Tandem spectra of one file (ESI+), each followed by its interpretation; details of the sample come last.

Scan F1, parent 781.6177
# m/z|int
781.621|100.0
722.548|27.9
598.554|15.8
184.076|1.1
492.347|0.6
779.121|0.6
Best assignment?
C43H87N2NaO6P+; most likely C43H87N2O6P as [M+Na]+. No structure assigned. Likely class: Sphingolipids. It comes off at 434 s.
Peak formulas, by exact mass: 184.076 C12H10NO+; 722.548 C40H78NNaO6P+ (C3H9N lost); 781.621 precursor

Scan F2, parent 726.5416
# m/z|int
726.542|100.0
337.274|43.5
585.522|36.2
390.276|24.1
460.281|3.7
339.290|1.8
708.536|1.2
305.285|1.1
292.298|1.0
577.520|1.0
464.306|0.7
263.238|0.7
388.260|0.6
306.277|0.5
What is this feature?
[M+H]+ of PE O-36:4, C41H76NO7P. It comes off at 413 s.
Peak formulas, by exact mass: 337.274 C21H37O3+; 339.290 C21H39O3+; 390.276 C20H41NO4P+; 460.281 C23H43NO6P+; 726.542 precursor

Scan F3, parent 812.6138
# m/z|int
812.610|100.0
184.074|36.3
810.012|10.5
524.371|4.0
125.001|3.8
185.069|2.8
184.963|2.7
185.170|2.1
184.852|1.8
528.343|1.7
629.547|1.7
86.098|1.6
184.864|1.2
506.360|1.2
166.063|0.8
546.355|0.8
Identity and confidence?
Fragments are those of a phosphatidylcholine. Mass fits PC 38:3, C46H86NO8P, as [M+H]+. It comes off at 427 s.
Peak formulas, by exact mass: 125.001 C2H6O4P+; 184.074 C5H15NO4P+; 524.371 C26H55NO7P+; 528.343 C28H51NO6P+; 812.610 precursor

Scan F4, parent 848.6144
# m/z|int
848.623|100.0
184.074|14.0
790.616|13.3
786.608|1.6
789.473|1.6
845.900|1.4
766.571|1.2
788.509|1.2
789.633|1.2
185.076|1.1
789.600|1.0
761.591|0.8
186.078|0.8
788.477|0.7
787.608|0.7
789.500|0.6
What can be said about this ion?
Precursor ion composition C49H87NO8P+; no structure assigned. It comes off at 423 s.
Peak formulas, by exact mass: 184.074 C5H15NO4P+; 766.571 C44H81NO7P+ (C5H6O lost); 848.623 precursor

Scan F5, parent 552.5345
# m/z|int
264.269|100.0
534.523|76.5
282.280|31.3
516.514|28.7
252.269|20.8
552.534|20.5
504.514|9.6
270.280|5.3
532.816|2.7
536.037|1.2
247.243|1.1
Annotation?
Lipid: Cer 18:1;O2/17:0 (C35H69NO3, [M+H]+). It comes off at 431 s.
Peak formulas, by exact mass: 252.269 C17H34N+; 264.269 C18H34N+; 270.280 C17H36NO+; 282.280 C18H36NO+; 504.514 C34H66NO+ (CH4O2 lost); 516.514 C35H66NO+ (2 H2O lost); 534.523 C35H68NO2+ (H2O lost); 552.534 precursor

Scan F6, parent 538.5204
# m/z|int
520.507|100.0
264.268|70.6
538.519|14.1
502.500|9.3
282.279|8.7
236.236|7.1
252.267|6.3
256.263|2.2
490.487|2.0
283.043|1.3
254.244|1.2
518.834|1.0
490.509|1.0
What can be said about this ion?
Fragments are those of a ceramide. Mass fits Cer 18:1;O2/16:0, C34H67NO3, as [M+H]+. It comes off at 416 s.
Peak formulas, by exact mass: 264.268 C18H34N+; 282.279 C18H36NO+; 502.500 C34H64NO+ (2 H2O lost); 520.507 C34H66NO2+ (H2O lost); 538.519 precursor

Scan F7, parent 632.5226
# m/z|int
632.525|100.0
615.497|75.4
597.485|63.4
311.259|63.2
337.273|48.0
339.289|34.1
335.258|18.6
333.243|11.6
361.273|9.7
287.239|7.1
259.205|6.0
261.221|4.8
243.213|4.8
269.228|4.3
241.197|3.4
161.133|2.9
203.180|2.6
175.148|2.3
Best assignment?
[M+NH4]+ of DG 36:5, C39H66O5 (rule-based lipid annotation). Only the total of carbons and double bonds is known. It comes off at 426 s.
Peak formulas, by exact mass: 241.197 C18H25+; 243.213 C18H27+; 259.205 C18H27O+; 261.221 C18H29O+; 269.228 C20H29+; 287.239 C20H31O+; 311.259 C19H35O3+; 333.243 C21H33O3+; 335.258 C21H35O3+; 337.273 C21H37O3+; 339.289 C21H39O3+; 361.273 C23H37O3+; 615.497 C39H67O5+ (NH3 lost); 632.525 precursor

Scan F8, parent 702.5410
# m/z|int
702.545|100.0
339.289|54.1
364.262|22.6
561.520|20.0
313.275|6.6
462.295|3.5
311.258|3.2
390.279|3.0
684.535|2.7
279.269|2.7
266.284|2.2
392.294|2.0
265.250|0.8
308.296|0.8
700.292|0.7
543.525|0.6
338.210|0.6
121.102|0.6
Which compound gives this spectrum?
C39H77NO7P+; most likely C39H76NO7P as [M+H]+. No structure assigned. Likely class: Glycerophospholipids. It comes off at 434 s.
Peak formulas, by exact mass: 279.269 C19H35O+; 311.258 C19H35O3+; 313.275 C19H37O3+; 339.289 C21H39O3+; 364.262 C18H39NO4P+; 390.279 C20H41NO4P+; 684.535 C39H75NO6P+ (H2O lost); 702.545 precursor

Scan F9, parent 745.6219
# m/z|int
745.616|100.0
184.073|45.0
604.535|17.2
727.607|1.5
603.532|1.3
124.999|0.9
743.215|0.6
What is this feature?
SM 37:1;O2, C42H85N2O6P, [M+H]+; sphingomyelin by its class-specific fragments. It comes off at 416 s.
Peak formulas, by exact mass: 184.073 C5H15NO4P+; 745.616 precursor

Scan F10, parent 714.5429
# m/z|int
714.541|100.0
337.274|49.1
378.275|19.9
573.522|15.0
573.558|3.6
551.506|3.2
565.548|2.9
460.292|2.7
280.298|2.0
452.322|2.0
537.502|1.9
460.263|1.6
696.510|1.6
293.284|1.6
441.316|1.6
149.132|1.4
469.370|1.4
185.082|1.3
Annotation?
Composition C40H77NO7P+; not identified further. Likely class: Glycerophospholipids. It comes off at 421 s.
Peak formulas, by exact mass: 337.274 C21H37O3+; 551.506 C35H67O4+; 573.522 C38H69O3+; 714.541 precursor

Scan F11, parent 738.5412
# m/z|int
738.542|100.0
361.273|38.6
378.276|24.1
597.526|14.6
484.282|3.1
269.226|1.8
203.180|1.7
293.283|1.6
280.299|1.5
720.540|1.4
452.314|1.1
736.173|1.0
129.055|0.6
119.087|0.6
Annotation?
C42H77NO7P+; most likely C42H76NO7P as [M+H]+. No structure assigned. It comes off at 424 s.
Peak formulas, by exact mass: 203.180 C15H23+; 269.226 C20H29+; 293.283 C20H37O+; 361.273 C23H37O3+; 378.276 C19H41NO4P+; 484.282 C25H43NO6P+; 597.526 C40H69O3+; 738.542 precursor

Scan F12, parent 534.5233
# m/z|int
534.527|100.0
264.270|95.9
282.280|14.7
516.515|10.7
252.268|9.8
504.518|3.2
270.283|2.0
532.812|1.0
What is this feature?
Composition C35H68NO2+; not identified further. Likely class: Sphingolipids. It comes off at 431 s.
Peak formulas, by exact mass: 252.268 C17H34N+; 264.270 C18H34N+; 282.280 C18H36NO+; 516.515 C35H66NO+ (H2O lost); 534.527 precursor

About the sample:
Organism: Homo sapiens
Sample: method: QTOF positive mode; treatment: electroconvulsive therapy; clinical group: treatment-resistant depression; time: about 3 weeks, before tenth ECT; material: blood plasma
Study: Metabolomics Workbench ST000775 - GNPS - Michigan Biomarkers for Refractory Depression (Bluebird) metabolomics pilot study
